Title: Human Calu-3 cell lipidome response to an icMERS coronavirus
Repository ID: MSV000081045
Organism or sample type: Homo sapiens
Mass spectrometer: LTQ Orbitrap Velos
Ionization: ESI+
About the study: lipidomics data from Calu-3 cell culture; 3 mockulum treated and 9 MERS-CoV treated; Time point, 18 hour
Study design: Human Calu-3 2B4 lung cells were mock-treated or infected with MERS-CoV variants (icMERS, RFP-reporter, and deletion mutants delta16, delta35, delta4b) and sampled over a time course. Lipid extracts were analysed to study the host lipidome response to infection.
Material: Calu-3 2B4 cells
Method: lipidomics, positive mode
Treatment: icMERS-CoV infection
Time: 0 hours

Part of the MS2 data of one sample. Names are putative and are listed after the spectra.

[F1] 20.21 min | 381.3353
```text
95.0851, 397 <C7H11+>
97.1007, 223 <C7H13+>
107.0851, 87 <C8H11+>
109.1008, 1000 <C8H13+>
111.0802, 241 <C7H11O+>
111.1165, 237 <C8H15+>
121.1010, 204 <C9H13+>
123.1166, 562 <C9H15+>
125.1317, 60 <C9H17+>
127.1118, 103 <C8H15O+>
128.9535, 61
135.1168, 150 <C10H15+>
137.0959, 324 <C9H13O+>
137.1322, 286 <C10H17+>
139.1115, 177 <C9H15O+>
140.1429, 48
149.1323, 218 <C11H17+>
151.1117, 64 <C10H15O+>
151.1479, 511 <C11H19+>
153.1263, 46 <C10H17O+>
155.1080, 60
163.1480, 296 <C12H19+>
165.1633, 98 <C12H21+>
167.1421, 70 <C11H19O+>
175.1481, 55 <C13H19+>
177.1633, 131 <C13H21+>
179.1430, 57 <C12H19O+>
191.1789, 316 <C14H23+ (C10H22O3 lost)>
193.1581, 65 <C13H21O+ (C11H24O2 lost)>
193.1960, 53
203.1784, 49 <C15H23+ (C9H22O3 lost)>
205.1951, 102 <C15H25+ (C9H20O3 lost)>
221.1904, 72 <C15H25O+ (C9H20O2 lost)>
235.2051, 76 <C16H27O+ (C8H18O2 lost)>
345.3155, 169 <C24H41O+ (2 H2O lost)>
363.3250, 743 <C24H43O2+ (H2O lost)>
```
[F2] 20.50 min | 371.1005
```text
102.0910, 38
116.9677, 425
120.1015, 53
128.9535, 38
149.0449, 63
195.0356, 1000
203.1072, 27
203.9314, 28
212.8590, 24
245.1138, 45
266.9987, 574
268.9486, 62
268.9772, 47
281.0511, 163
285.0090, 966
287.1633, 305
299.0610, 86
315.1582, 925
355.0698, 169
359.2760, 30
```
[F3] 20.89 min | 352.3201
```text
95.0851, 293 <C7H11+>
97.1007, 55 <C7H13+>
109.1008, 262 <C8H13+>
111.1166, 29
121.1009, 53 <C9H13+>
123.1166, 217 <C9H15+>
127.1117, 38
133.1008, 34
135.1167, 39
137.1323, 101 <C10H17+>
141.1271, 62 <C9H17O+>
142.1589, 29
147.1169, 24
149.1321, 34
151.1115, 28
151.1480, 51 <C11H19+>
161.1321, 64 <C12H17+ (C10H25NO2 lost)>
163.1475, 34
165.1632, 27
173.1322, 28
175.1475, 35
179.1427, 40
187.1483, 27
193.1586, 34
195.1743, 53 <C13H23O+ (C9H19NO lost)>
209.1898, 60 <C14H25O+ (C8H17NO lost)>
223.1689, 29
237.1848, 36
251.2004, 48 <C16H27O2+ (C6H15N lost)>
265.2158, 26
289.2887, 41 <C21H37+ (CH5NO2 lost)>
299.2726, 57 <C22H35+ (2 H2O + NH3 lost)>
307.2990, 71 <C21H39O+ (CH3NO lost)>
317.2833, 192 <C22H37O+ (H2O + NH3 lost)>
335.2938, 1000 <C22H39O2+ (NH3 lost)>
352.3198, 125 <precursor>
```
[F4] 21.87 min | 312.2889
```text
95.0848, 31 <C7H11+>
97.1005, 24 <C7H13+>
109.1012, 29 <C8H13+>
112.0755, 57 <C6H10NO+>
128.9537, 62
210.7575, 15
253.1888, 16
253.8903, 52
266.2841, 90 <C18H36N+ (CH2O2 lost)>
267.2677, 285 <C18H35O+ (CH3NO lost)>
271.1665, 55
284.2936, 51 <C18H38NO+ (CO lost)>
294.2782, 489 <C19H36NO+ (H2O lost)>
312.2895, 1000 <precursor>
```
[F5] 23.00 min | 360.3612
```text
91.0538, 49 <C7H7+>
268.2995, 114 <C18H38N+ (C7H8 lost)>
269.3021, 7
342.2776, 15
360.3617, 1000 <precursor>
```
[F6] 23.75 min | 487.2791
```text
95.0850, 23 <C7H11+>
97.1001, 22 <C7H13+>
109.1000, 20 <C8H13+>
146.9815, 635 <C2H5NaO4P+>
150.9158, 18
157.2017, 17
176.9912, 20 <C3H7NaO5P+>
198.8774, 15
207.7654, 14
310.3243, 21
341.3041, 457 <C21H41O3+ (C2H4NaO4P lost)>
342.3032, 17
353.2328, 15
443.2541, 79
487.2785, 1000 <precursor>
```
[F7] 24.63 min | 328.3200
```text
95.0851, 61 <C7H11+>
98.9838, 54
121.1011, 36
124.9525, 23
135.1181, 26
161.9981, 24
226.8855, 98
230.7750, 22
248.1158, 23
267.2676, 433 <C18H35O+ (C2H7NO lost)>
280.2992, 218 <C19H38N+ (CH4O2 lost)>
280.7168, 22
282.3150, 131 <C19H40N+ (CH2O2 lost)>
292.3004, 126 <C20H38N+ (2 H2O lost)>
310.3098, 1000 <C20H40NO+ (H2O lost)>
328.3208, 603 <precursor>
```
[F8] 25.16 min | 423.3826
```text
95.0852, 191 <C7H11+>
97.1009, 159 <C7H13+>
107.0858, 30
109.1009, 520 <C8H13+>
111.0802, 90 <C7H11O+>
111.1166, 147 <C8H15+>
121.1008, 86 <C9H13+>
123.1167, 350 <C9H15+>
125.1326, 54 <C9H17+>
127.1118, 33
135.1169, 44 <C10H15+>
137.0958, 78 <C9H13O+>
137.1323, 190 <C10H17+>
139.1118, 87 <C9H15O+>
149.1323, 103 <C11H17+>
151.1115, 23
151.1481, 346 <C11H19+>
153.1275, 30
155.1063, 40 <C9H15O2+>
163.1479, 167 <C12H19+>
165.1636, 80 <C12H21+>
167.1429, 50 <C11H19O+>
177.1635, 97 <C13H21+>
179.1422, 38
179.1786, 35
181.1590, 33
191.1790, 144 <C14H23+>
193.1587, 39
193.1956, 46 <C14H25+>
205.1948, 65 <C15H25+>
221.1896, 26
233.2261, 57 <C17H29+ (C10H22O3 lost)>
235.2064, 34
263.2365, 48 <C18H31O+ (C9H20O2 lost)>
387.3612, 193 <C27H47O+ (2 H2O lost)>
405.3721, 1000 <C27H49O2+ (H2O lost)>
```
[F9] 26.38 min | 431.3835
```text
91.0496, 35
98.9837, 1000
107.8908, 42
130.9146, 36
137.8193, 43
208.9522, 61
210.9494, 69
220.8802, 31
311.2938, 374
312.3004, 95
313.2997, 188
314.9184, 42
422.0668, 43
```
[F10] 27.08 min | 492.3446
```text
142.0264, 24
155.0105, 57 <C3H8O5P+>
320.3309, 1000 <C22H42N+ (C3H9O6P lost)>
338.3415, 584 <C22H44NO+ (C3H7O5P lost)>
418.3071, 161 <C22H45NO4P+ (C3H6O2 lost)>
474.3336, 413 <C25H49NO5P+ (H2O lost)>
492.3442, 631 <precursor>
```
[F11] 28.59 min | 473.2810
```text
305.0935, 109 <C16H18O4P+ (C12H24 lost)>
319.1087, 37
361.1561, 585 <C20H26O4P+ (C8H16 lost)>
363.1716, 35
375.1717, 27
417.2186, 1000 <C24H34O4P+ (C4H8 lost)>
473.2809, 94 <precursor>
```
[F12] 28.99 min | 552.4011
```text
104.1066, 434 <C5H14NO+>
184.0730, 1000 <C5H15NO4P+>
258.1100, 24
369.3358, 29
534.3907, 104 <C28H57NO6P+ (H2O lost)>
552.4021, 213 <precursor>
```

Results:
F1 (381.3353): Ion C24H45O3+, likely [M+H]+ of C24H44O3; structure open.
F2 (371.1005): No confident match or formula.
F3 (352.3201): Composition C22H42NO2+; not identified further.
F4 (312.2889): Ion C19H38NO2+, likely [M+H]+ of C19H37NO2; structure open.
Possible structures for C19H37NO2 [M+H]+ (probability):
CCCCCCCCCCCCCC=CC(O)C(C)NC=O (in silico) 0.08
N-(3-oxopropyl)hexadecanamide, CCCCCCCCCCCCCCCC(=O)NCCC=O 0.03
not listed 0.89
F5 (360.3612): Cetalkonium, CCCCCCCCCCCCCCCC[N+](C)(C)Cc1ccccc1 or a close isomer (C25H46N, [M]+). Likely class: Benzene and substituted derivatives.
Possible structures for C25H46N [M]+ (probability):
Cetalkonium, CCCCCCCCCCCCCCCC[N+](C)(C)Cc1ccccc1 0.97
not listed 0.03
F6 (487.2791): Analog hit: LPA 18:0 | [M+Na]+ | delta +26.0157 | +C2H2. Formula C23H45O7P, [M+Na]+. Probably C2H2 more (two carbons and a double bond); the site is not known. The link is tentative.
F7 (328.3200): Composition C20H42NO2+; not identified further.
Possible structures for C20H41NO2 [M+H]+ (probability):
N,N-Dimethylsphingosine, CCCCCCCCCCCCCC=CC(O)C(CO)N(C)C 0.14
2-aminoicosanoic acid, CCCCCCCCCCCCCCCCCCC(N)C(=O)O 0.05
NAE 18:0, CCCCCCCCCCCCCCCCCC(=O)NCCO 0.04
6-(tetradecylamino)hexanoic acid, CCCCCCCCCCCCCCNCCCCCC(=O)O 0.03
not listed 0.74
F8 (423.3826): Composition C27H51O3+; not identified further.
F9 (431.3835): No confident match or formula.
F10 (492.3446): Lipid LPE O-20:2 (C25H50NO6P, [M+H]+); chains and positions are not fixed.
F11 (473.2810): Ion C28H42O4P+, likely [M+H]+ of C28H41O4P; structure open. Likely class: Organic phosphoric acids and derivatives.
Possible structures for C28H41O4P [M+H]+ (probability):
CC(C)(C)c1cc2c(c(C(C)(C)C)c1)OP(=O)(O)Oc1c-2cc(C(C)(C)C)cc1C(C)(C)C 0.49
CCCc1cc2c(c(C(C)(C)C)c1)OP(=O)(O)Oc1c(cc(CCC)cc1C(C)(C)C)CC2 0.03
not listed 0.48
F12 (552.4011): Fragments are those of a lysophosphatidylcholine. Mass fits LPC 20:0, C28H58NO7P, as [M+H]+. Branching and the place of the chain on the backbone are not determined.
